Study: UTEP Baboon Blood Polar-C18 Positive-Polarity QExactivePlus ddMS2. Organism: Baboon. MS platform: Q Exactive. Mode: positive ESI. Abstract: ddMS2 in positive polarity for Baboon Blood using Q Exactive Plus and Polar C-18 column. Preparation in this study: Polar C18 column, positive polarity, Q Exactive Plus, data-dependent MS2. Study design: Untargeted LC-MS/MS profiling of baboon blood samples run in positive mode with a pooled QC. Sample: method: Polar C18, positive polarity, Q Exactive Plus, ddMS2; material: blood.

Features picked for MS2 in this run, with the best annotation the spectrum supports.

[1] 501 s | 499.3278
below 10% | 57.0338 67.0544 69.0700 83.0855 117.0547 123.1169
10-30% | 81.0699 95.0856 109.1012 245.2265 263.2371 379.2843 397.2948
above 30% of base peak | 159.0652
Ion C27H47O8+, likely [M+H]+ of C27H46O8; structure open.
Peaks:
  57.0338: C3H5O+
  67.0544: C5H7+
  69.0700: C5H9+
  81.0699: C6H9+
  83.0855: C6H11+
  95.0856: C7H11+
  109.1012: C8H13+
  117.0547: C5H9O3+
  123.1169: C9H15+
  159.0652: C7H11O4+
  245.2265: C18H29+
  263.2371: C18H31O+
  379.2843: C23H39O4+ (loss of C4H8O4)
  397.2948: C23H41O5+ (loss of C4H6O3)
Ranked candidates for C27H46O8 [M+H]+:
  2,3-diacetyloxypropyl 12-acetyloxyoctadec-9-enoate, CCCCCCC(CC=CCCCCCCCC(=O)OCC(COC(C)=O)OC(C)=O)OC(C)=O 26%
  2,3-diacetyloxypropyl (E)-3-acetyloxyoctadec-9-enoate, CCCCCCCCC=CCCCCCC(CC(=O)OCC(COC(C)=O)OC(C)=O)OC(C)=O 6%
  not listed 68%

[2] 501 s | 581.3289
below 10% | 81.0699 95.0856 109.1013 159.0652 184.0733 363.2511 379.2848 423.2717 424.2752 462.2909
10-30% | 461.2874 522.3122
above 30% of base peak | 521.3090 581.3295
Ion C29H50NaO10+, likely [M+Na]+ of C29H50O10; structure open.
Peaks:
  81.0699: C6H9+
  95.0856: C7H11+
  109.1013: C8H13+
  159.0652: C7H11O4+
  363.2511: C20H36NaO4+
  379.2848: C23H39O4+
  423.2717: C22H40NaO6+ (loss of C7H10O4)
  461.2874: C25H42NaO6+ (loss of C4H8O4)
  521.3090: C27H46NaO8+ (loss of C2H4O2)
  581.3295: precursor

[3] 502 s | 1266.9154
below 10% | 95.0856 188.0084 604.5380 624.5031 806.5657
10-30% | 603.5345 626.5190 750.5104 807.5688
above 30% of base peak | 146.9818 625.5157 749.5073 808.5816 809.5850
No confident match or formula.

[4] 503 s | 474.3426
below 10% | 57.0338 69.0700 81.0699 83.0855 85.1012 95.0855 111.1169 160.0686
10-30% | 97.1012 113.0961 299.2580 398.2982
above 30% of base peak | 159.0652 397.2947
Ion C25H48NO7+, likely [M+NH4]+ of C25H44O7; structure open. Likely class: Glycerolipids.
Peaks:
  57.0338: C3H5O+
  69.0700: C5H9+
  81.0699: C6H9+
  83.0855: C6H11+
  85.1012: C6H13+
  95.0855: C7H11+
  97.1012: C7H13+
  111.1169: C8H15+
  113.0961: C7H13O+
  159.0652: C7H11O4+
  299.2580: C18H35O3+ (loss of C7H13NO4)
  397.2947: C23H41O5+ (loss of C2H7NO2)

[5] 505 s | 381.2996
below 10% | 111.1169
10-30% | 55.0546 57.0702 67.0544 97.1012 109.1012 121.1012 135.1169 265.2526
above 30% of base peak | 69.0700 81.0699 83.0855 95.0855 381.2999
Composition C23H41O4+; not identified further. Possibly formed in the source.
Peaks:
  55.0546: C4H7+
  57.0702: C4H9+
  67.0544: C5H7+
  69.0700: C5H9+
  81.0699: C6H9+
  83.0855: C6H11+
  95.0855: C7H11+
  97.1012: C7H13+
  109.1012: C8H13+
  111.1169: C8H15+
  121.1012: C9H13+
  135.1169: C10H15+
  265.2526: C18H33O+ (loss of C5H8O3)
  381.2999: precursor

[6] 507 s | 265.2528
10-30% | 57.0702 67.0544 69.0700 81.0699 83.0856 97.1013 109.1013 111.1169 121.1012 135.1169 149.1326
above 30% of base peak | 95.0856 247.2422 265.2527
Composition C18H33O+; not identified further. Likely class: Fatty Acyls.
Peaks:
  57.0702: C4H9+
  67.0544: C5H7+ (loss of C13H26O)
  69.0700: C5H9+ (loss of C13H24O)
  81.0699: C6H9+ (loss of C12H24O)
  83.0856: C6H11+ (loss of C12H22O)
  95.0856: C7H11+ (loss of C11H22O)
  97.1013: C7H13+ (loss of C11H20O)
  109.1013: C8H13+ (loss of C10H20O)
  111.1169: C8H15+ (loss of C10H18O)
  121.1012: C9H13+ (loss of C9H20O)
  135.1169: C10H15+ (loss of C8H18O)
  149.1326: C11H17+ (loss of C7H16O)
  247.2422: C18H31+ (loss of H2O)
  265.2527: precursor

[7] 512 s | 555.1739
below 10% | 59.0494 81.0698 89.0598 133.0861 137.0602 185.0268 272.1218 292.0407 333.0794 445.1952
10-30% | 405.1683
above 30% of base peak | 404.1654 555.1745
No confident match or formula.

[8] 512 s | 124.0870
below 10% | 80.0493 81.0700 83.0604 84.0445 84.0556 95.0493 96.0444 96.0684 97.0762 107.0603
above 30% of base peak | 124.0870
Composition C6H10N3+; not identified further. Likely class: Diazines.
Peaks:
  80.0493: C5H6N+ (loss of CH4N2)
  83.0604: C4H7N2+ (loss of C2H3N)
  84.0556: C3H6N3+ (loss of C3H4)
  97.0762: C5H9N2+ (loss of HCN)
  107.0603: C6H7N2+ (loss of NH3)
  124.0870: precursor

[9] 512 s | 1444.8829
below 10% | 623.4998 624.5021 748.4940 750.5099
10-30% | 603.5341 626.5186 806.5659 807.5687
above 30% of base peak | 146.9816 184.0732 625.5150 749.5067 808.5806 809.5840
Not annotated.

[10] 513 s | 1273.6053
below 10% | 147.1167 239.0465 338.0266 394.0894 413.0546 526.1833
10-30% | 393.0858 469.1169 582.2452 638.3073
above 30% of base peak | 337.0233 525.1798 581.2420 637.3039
No annotation.

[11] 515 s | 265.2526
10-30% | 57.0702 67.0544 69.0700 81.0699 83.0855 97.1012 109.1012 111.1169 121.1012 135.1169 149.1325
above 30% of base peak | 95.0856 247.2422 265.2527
Composition C18H33O+; not identified further. Likely class: Fatty Acyls.
Peaks:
  57.0702: C4H9+
  67.0544: C5H7+ (loss of C13H26O)
  69.0700: C5H9+ (loss of C13H24O)
  81.0699: C6H9+ (loss of C12H24O)
  83.0855: C6H11+ (loss of C12H22O)
  95.0856: C7H11+ (loss of C11H22O)
  97.1012: C7H13+ (loss of C11H20O)
  109.1012: C8H13+ (loss of C10H20O)
  111.1169: C8H15+ (loss of C10H18O)
  121.1012: C9H13+ (loss of C9H20O)
  135.1169: C10H15+ (loss of C8H18O)
  149.1325: C11H17+ (loss of C7H16O)
  247.2422: C18H31+ (loss of H2O)
  265.2527: precursor

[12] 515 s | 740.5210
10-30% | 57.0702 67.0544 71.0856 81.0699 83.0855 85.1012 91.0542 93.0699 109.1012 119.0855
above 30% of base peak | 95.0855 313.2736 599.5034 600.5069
PE 36:4, C41H74NO8P, [M+H]+; phosphatidylethanolamine by its class-specific fragments.
Peaks:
  57.0702: C4H9+
  67.0544: C5H7+
  71.0856: C5H11+
  81.0699: C6H9+
  83.0855: C6H11+
  85.1012: C6H13+
  91.0542: C7H7+
  93.0699: C7H9+
  95.0855: C7H11+
  109.1012: C8H13+
  119.0855: C9H11+
  313.2736: C19H37O3+
  599.5034: C39H67O4+ (loss of C2H8NO4P)

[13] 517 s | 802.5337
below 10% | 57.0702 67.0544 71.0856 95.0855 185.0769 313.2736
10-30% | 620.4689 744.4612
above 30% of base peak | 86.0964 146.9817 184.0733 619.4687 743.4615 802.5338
Composition C44H78NNaO8P+; not identified further.
Peaks:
  57.0702: C4H9+
  67.0544: C5H7+
  71.0856: C5H11+
  86.0964: C5H12N+
  95.0855: C7H11+
  146.9817: C2H5NaO4P+
  313.2736: C19H37O3+
  743.4615: C41H69NaO8P+ (loss of C3H9N)
  744.4612: C40H68NNaO8P+ (loss of C4H10)
  802.5338: precursor

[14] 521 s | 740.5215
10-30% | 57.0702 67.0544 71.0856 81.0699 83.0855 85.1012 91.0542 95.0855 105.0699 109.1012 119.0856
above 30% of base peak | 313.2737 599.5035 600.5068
Composition C41H75NO8P+; not identified further.
Peaks:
  57.0702: C4H9+
  67.0544: C5H7+
  71.0856: C5H11+
  81.0699: C6H9+
  83.0855: C6H11+
  85.1012: C6H13+
  91.0542: C7H7+
  95.0855: C7H11+
  105.0699: C8H9+
  109.1012: C8H13+
  119.0856: C9H11+
  313.2737: C19H37O3+
  599.5035: C39H67O4+ (loss of C2H8NO4P)

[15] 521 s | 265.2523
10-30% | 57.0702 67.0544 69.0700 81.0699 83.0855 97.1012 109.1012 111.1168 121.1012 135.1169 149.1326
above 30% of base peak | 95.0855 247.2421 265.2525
Composition C18H33O+; not identified further. Likely class: Fatty Acyls.
Peaks:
  57.0702: C4H9+
  67.0544: C5H7+ (loss of C13H26O)
  69.0700: C5H9+ (loss of C13H24O)
  81.0699: C6H9+ (loss of C12H24O)
  83.0855: C6H11+ (loss of C12H22O)
  95.0855: C7H11+ (loss of C11H22O)
  97.1012: C7H13+ (loss of C11H20O)
  109.1012: C8H13+ (loss of C10H20O)
  111.1168: C8H15+ (loss of C10H18O)
  121.1012: C9H13+ (loss of C9H20O)
  135.1169: C10H15+ (loss of C8H18O)
  149.1326: C11H17+ (loss of C7H16O)
  247.2421: C18H31+ (loss of H2O)
  265.2525: precursor

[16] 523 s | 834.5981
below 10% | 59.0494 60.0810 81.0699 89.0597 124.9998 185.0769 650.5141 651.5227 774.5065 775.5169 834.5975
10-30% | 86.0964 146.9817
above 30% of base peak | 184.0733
[M+H]+ of PC 40:6, C48H84NO8P.
Peaks:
  86.0964: C5H12N+
  124.9998: C2H6O4P+
  184.0733: C5H15NO4P+
  834.5975: precursor

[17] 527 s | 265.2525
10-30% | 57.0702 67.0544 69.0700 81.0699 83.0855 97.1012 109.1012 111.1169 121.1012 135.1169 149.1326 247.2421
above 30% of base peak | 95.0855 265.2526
Composition C18H33O+; not identified further.
Peaks:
  57.0702: C4H9+
  67.0544: C5H7+ (loss of C13H26O)
  69.0700: C5H9+ (loss of C13H24O)
  81.0699: C6H9+ (loss of C12H24O)
  83.0855: C6H11+ (loss of C12H22O)
  95.0855: C7H11+ (loss of C11H22O)
  97.1012: C7H13+ (loss of C11H20O)
  109.1012: C8H13+ (loss of C10H20O)
  111.1169: C8H15+ (loss of C10H18O)
  121.1012: C9H13+ (loss of C9H20O)
  135.1169: C10H15+ (loss of C8H18O)
  149.1326: C11H17+ (loss of C7H16O)
  247.2421: C18H31+ (loss of H2O)
  265.2526: precursor

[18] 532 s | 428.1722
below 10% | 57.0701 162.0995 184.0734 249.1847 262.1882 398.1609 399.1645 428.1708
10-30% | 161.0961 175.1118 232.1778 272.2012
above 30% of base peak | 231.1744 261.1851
Unknown.

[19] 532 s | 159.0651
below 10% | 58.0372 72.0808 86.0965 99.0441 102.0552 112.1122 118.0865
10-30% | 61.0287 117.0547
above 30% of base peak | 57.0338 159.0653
Composition C7H11O4+; not identified further.
Peaks:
  57.0338: C3H5O+ (loss of C4H6O3)
  61.0287: C2H5O2+ (loss of C5H6O2)
  99.0441: C5H7O2+ (loss of C2H4O2)
  117.0547: C5H9O3+ (loss of C2H2O)
  159.0653: precursor
Ranked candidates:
  2-acetyloxyprop-1-enyl acetate, CC(=O)OC=C(C)OC(C)=O as [M+H]+ 14%
  [(E)-3-acetyloxyprop-2-enyl] acetate, CC(=O)OC=CCOC(C)=O as [M+H]+ 13%
  Glyceryl diacetate, CC(=O)OCC(CO)OC(C)=O as [M+H-H2O]+ 5%
  not listed 68%

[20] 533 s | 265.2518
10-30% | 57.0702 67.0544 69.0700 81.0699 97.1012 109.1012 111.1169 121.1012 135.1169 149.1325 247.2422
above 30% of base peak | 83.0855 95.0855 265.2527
Composition C18H33O+; not identified further. Likely class: Fatty Acyls.
Peaks:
  57.0702: C4H9+
  67.0544: C5H7+ (loss of C13H26O)
  69.0700: C5H9+ (loss of C13H24O)
  81.0699: C6H9+ (loss of C12H24O)
  83.0855: C6H11+ (loss of C12H22O)
  95.0855: C7H11+ (loss of C11H22O)
  97.1012: C7H13+ (loss of C11H20O)
  109.1012: C8H13+ (loss of C10H20O)
  111.1169: C8H15+ (loss of C10H18O)
  121.1012: C9H13+ (loss of C9H20O)
  135.1169: C10H15+ (loss of C8H18O)
  149.1325: C11H17+ (loss of C7H16O)
  247.2422: C18H31+ (loss of H2O)
  265.2527: precursor

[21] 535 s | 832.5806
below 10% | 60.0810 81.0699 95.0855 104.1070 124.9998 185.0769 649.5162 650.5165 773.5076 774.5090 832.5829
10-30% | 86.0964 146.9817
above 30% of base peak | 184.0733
Ion C48H83NO8P+, likely [M+H]+ of C48H82NO8P; structure open.
Peaks:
  86.0964: C5H12N+
  124.9998: C2H6O4P+
  184.0733: C5H15NO4P+
  832.5829: precursor

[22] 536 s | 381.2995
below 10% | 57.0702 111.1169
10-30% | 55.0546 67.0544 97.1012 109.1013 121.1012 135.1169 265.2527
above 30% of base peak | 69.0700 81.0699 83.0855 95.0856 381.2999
Composition C23H41O4+; not identified further.
Peaks:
  55.0546: C4H7+
  57.0702: C4H9+
  67.0544: C5H7+
  69.0700: C5H9+
  81.0699: C6H9+
  83.0855: C6H11+
  95.0856: C7H11+
  97.1012: C7H13+
  109.1013: C8H13+
  111.1169: C8H15+
  121.1012: C9H13+
  135.1169: C10H15+
  265.2527: C18H33O+ (loss of C5H8O3)
  381.2999: precursor

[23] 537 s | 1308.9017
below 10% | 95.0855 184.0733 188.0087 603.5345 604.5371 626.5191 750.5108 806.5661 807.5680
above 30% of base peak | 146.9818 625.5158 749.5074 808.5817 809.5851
Not annotated.

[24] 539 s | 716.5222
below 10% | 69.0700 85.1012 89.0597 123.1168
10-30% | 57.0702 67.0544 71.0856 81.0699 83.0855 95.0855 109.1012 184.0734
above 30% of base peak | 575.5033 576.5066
Composition C39H75NO8P+; not identified further.
Peaks:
  57.0702: C4H9+
  67.0544: C5H7+
  69.0700: C5H9+
  71.0856: C5H11+
  81.0699: C6H9+
  83.0855: C6H11+
  85.1012: C6H13+
  95.0855: C7H11+
  109.1012: C8H13+
  123.1168: C9H15+
  184.0734: C5H15NO4P+
  575.5033: C37H67O4+ (loss of C2H8NO4P)

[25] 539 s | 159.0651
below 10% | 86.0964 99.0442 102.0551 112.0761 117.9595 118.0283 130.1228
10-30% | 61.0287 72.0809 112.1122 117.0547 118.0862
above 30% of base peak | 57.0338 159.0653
Composition C7H11O4+; not identified further.
Peaks:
  57.0338: C3H5O+ (loss of C4H6O3)
  61.0287: C2H5O2+ (loss of C5H6O2)
  99.0442: C5H7O2+ (loss of C2H4O2)
  117.0547: C5H9O3+ (loss of C2H2O)
  159.0653: precursor
Ranked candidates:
  2-acetyloxyprop-1-enyl acetate, CC(=O)OC=C(C)OC(C)=O as [M+H]+ 14%
  [(E)-3-acetyloxyprop-2-enyl] acetate, CC(=O)OC=CCOC(C)=O as [M+H]+ 13%
  Glyceryl diacetate, CC(=O)OCC(CO)OC(C)=O as [M+H-H2O]+ 5%
  not listed 68%

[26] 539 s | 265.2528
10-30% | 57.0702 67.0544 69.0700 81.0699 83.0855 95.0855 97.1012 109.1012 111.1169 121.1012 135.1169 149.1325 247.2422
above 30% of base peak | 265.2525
Composition C18H33O+; not identified further.
Peaks:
  57.0702: C4H9+
  67.0544: C5H7+ (loss of C13H26O)
  69.0700: C5H9+ (loss of C13H24O)
  81.0699: C6H9+ (loss of C12H24O)
  83.0855: C6H11+ (loss of C12H22O)
  95.0855: C7H11+ (loss of C11H22O)
  97.1012: C7H13+ (loss of C11H20O)
  109.1012: C8H13+ (loss of C10H20O)
  111.1169: C8H15+ (loss of C10H18O)
  121.1012: C9H13+ (loss of C9H20O)
  135.1169: C10H15+ (loss of C8H18O)
  149.1325: C11H17+ (loss of C7H16O)
  247.2422: C18H31+ (loss of H2O)
  265.2525: precursor

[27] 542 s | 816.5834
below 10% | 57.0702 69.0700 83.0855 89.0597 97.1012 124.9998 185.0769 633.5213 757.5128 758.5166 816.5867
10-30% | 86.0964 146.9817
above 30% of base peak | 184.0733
Unknown.

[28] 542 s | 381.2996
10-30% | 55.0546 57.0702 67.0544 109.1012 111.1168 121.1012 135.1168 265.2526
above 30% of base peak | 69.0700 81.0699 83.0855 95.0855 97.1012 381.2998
Composition C23H41O4+; not identified further. Likely class: Glycerolipids.
Peaks:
  55.0546: C4H7+
  57.0702: C4H9+
  67.0544: C5H7+
  69.0700: C5H9+
  81.0699: C6H9+
  83.0855: C6H11+
  95.0855: C7H11+
  97.1012: C7H13+
  109.1012: C8H13+
  111.1168: C8H15+
  121.1012: C9H13+
  135.1168: C10H15+
  265.2526: C18H33O+ (loss of C5H8O3)
  381.2998: precursor

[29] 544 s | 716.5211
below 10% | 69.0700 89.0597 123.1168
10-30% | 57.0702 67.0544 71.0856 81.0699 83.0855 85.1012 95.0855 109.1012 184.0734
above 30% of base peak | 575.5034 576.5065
Composition C39H75NO8P+; not identified further. Likely class: Glycerophospholipids.
Peaks:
  57.0702: C4H9+
  67.0544: C5H7+
  69.0700: C5H9+
  71.0856: C5H11+
  81.0699: C6H9+
  83.0855: C6H11+
  85.1012: C6H13+
  95.0855: C7H11+
  109.1012: C8H13+
  123.1168: C9H15+
  184.0734: C5H15NO4P+
  575.5034: C37H67O4+ (loss of C2H8NO4P)

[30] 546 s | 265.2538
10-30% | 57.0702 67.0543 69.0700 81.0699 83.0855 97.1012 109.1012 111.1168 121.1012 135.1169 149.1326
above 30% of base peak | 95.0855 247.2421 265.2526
Composition C18H33O+; not identified further. Possibly formed in the source.
Peaks:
  57.0702: C4H9+
  67.0543: C5H7+ (loss of C13H26O)
  69.0700: C5H9+ (loss of C13H24O)
  81.0699: C6H9+ (loss of C12H24O)
  83.0855: C6H11+ (loss of C12H22O)
  95.0855: C7H11+ (loss of C11H22O)
  97.1012: C7H13+ (loss of C11H20O)
  109.1012: C8H13+ (loss of C10H20O)
  111.1168: C8H15+ (loss of C10H18O)
  121.1012: C9H13+ (loss of C9H20O)
  135.1169: C10H15+ (loss of C8H18O)
  149.1326: C11H17+ (loss of C7H16O)
  247.2421: C18H31+ (loss of H2O)
  265.2526: precursor

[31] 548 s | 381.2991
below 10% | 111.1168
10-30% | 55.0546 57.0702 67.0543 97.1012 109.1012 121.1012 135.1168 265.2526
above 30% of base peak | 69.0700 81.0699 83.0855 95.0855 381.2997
Composition C23H41O4+; not identified further.
Peaks:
  55.0546: C4H7+
  57.0702: C4H9+
  67.0543: C5H7+
  69.0700: C5H9+
  81.0699: C6H9+
  83.0855: C6H11+
  95.0855: C7H11+
  97.1012: C7H13+
  109.1012: C8H13+
  111.1168: C8H15+
  121.1012: C9H13+
  135.1168: C10H15+
  265.2526: C18H33O+ (loss of C5H8O3)
  381.2997: precursor

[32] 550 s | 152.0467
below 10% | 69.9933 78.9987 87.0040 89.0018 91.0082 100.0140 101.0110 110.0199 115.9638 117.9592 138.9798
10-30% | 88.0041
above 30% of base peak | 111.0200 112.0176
Not annotated.

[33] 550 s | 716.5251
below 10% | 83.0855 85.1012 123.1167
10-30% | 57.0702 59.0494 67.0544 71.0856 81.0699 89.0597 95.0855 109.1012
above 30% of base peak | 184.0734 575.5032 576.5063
Composition C39H75NO8P+; not identified further. Likely class: Glycerophospholipids.
Peaks:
  57.0702: C4H9+
  59.0494: C3H7O+
  67.0544: C5H7+
  71.0856: C5H11+
  81.0699: C6H9+
  83.0855: C6H11+
  85.1012: C6H13+
  95.0855: C7H11+
  109.1012: C8H13+
  123.1167: C9H15+
  184.0734: C5H15NO4P+
  575.5032: C37H67O4+ (loss of C2H8NO4P)
